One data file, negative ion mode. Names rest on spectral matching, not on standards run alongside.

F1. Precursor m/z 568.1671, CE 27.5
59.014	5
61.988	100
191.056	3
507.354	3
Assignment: Precursor ion composition C25H30NO14-; no structure assigned.
Peak formulas, by exact mass: 59.014 C2H3O2-

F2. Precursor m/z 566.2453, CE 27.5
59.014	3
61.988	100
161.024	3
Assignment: Level 4: C24H40NO14-.

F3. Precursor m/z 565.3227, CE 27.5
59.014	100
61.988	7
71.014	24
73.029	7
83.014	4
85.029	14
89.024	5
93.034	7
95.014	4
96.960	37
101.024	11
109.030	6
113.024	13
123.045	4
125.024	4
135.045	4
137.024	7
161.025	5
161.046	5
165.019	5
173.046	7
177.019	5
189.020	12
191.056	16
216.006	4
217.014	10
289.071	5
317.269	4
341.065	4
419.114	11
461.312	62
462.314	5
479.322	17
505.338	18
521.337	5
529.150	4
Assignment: Likely formula C27H50O12 ([M-H]-, ion C27H49O12-). Estimated probability 0.92.
Peak formulas, by exact mass: 479.322 C24H47O9- loss of C3H2O3 | 461.312 C24H45O8- | 289.071 C15H13O6- | 191.056 C7H11O6- | 177.019 C9H5O4- | 173.046 C7H9O5- | 165.019 C8H5O4- | 161.046 C6H9O5- | 161.025 C9H5O3- | 137.024 C7H5O3- | 135.045 C8H7O2- | 113.024 C5H5O3- | 109.030 C6H5O2- | 101.024 C4H5O3- | 95.014 C5H3O2- | 93.034 C6H5O- | 89.024 C3H5O3- | 85.029 C4H5O2- | 73.029 C3H5O2- | 71.014 C3H3O2- | 59.014 C2H3O2-

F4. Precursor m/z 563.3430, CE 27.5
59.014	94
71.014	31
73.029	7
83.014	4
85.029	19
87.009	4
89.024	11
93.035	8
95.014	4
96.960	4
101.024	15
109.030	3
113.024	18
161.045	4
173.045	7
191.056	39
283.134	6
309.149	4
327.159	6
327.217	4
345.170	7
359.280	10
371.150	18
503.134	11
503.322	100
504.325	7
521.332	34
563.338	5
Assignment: The ion is C28H51O11-. Estimated probability 0.98.
Peak formulas, by exact mass: 563.338 C28H51O11- precursor | 503.322 C26H47O9- loss of C2H4O2 | 359.280 C20H39O5- | 283.134 C18H19O3- | 191.056 C7H11O6- | 173.045 C7H9O5- | 161.045 C6H9O5- | 113.024 C5H5O3- | 101.024 C4H5O3- | 93.035 C6H5O- | 89.024 C3H5O3- | 85.029 C4H5O2- | 73.029 C3H5O2- | 71.014 C3H3O2- | 59.014 C2H3O2-

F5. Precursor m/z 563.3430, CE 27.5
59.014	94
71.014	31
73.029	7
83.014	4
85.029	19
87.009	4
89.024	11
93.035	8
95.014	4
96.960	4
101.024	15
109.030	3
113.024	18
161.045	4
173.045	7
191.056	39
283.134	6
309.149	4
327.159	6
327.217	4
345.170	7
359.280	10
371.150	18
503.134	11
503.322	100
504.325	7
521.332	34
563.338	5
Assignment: The ion is C28H51O11-. Estimated probability 0.98.
Peak formulas, by exact mass: 563.338 C28H51O11- precursor | 503.322 C26H47O9- loss of C2H4O2 | 359.280 C20H39O5- | 283.134 C18H19O3- | 191.056 C7H11O6- | 173.045 C7H9O5- | 161.045 C6H9O5- | 113.024 C5H5O3- | 101.024 C4H5O3- | 93.035 C6H5O- | 89.024 C3H5O3- | 85.029 C4H5O2- | 73.029 C3H5O2- | 71.014 C3H3O2- | 59.014 C2H3O2-

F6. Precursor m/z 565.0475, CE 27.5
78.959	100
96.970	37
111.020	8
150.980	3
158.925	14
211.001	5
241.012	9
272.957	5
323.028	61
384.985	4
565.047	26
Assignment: [M-H]- of Uridine diphosphate glucose (C15H24N2O17P2); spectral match. O=c1ccn(C2OC(COP(=O)(O)OP(=O)(O)OC3OC(CO)C(O)C(O)C3O)C(O)C2O)c(=O)[nH]1 No standard was run, so an isomer is possible.
Peak formulas, by exact mass: 565.047 C15H23N2O17P2- precursor | 384.985 C9H11N2O11P2- | 323.028 C9H12N2O9P- | 241.012 C6H10O8P- | 150.980 C3H4O5P- | 111.020 C4H3N2O2- | 96.970 H2O4P- | 78.959 O3P-

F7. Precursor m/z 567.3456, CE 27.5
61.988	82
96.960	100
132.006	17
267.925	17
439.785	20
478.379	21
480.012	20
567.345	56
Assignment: Not annotated.

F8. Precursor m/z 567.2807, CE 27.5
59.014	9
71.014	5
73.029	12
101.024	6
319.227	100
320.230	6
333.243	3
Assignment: Likely formula C29H44O11 ([M-H]-, ion C29H43O11-). Estimated probability 0.97.
Structure candidates for C29H44O11 [M-H]-, most likely first: C=CC(C)(O)CCC1C(=C)CCC2C(C)(C(=O)OC3OC(COC(=O)CC(=O)O)C(O)C(O)C3O)CCCC12C (in silico): 0.10 | something else: 0.90
Peak formulas, by exact mass: 319.227 C20H31O3- | 101.024 C4H5O3- | 73.029 C3H5O2- | 71.014 C3H3O2- | 59.014 C2H3O2-

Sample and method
Source given for the study: Coffea arabica
MS platform: Q Exactive
Project: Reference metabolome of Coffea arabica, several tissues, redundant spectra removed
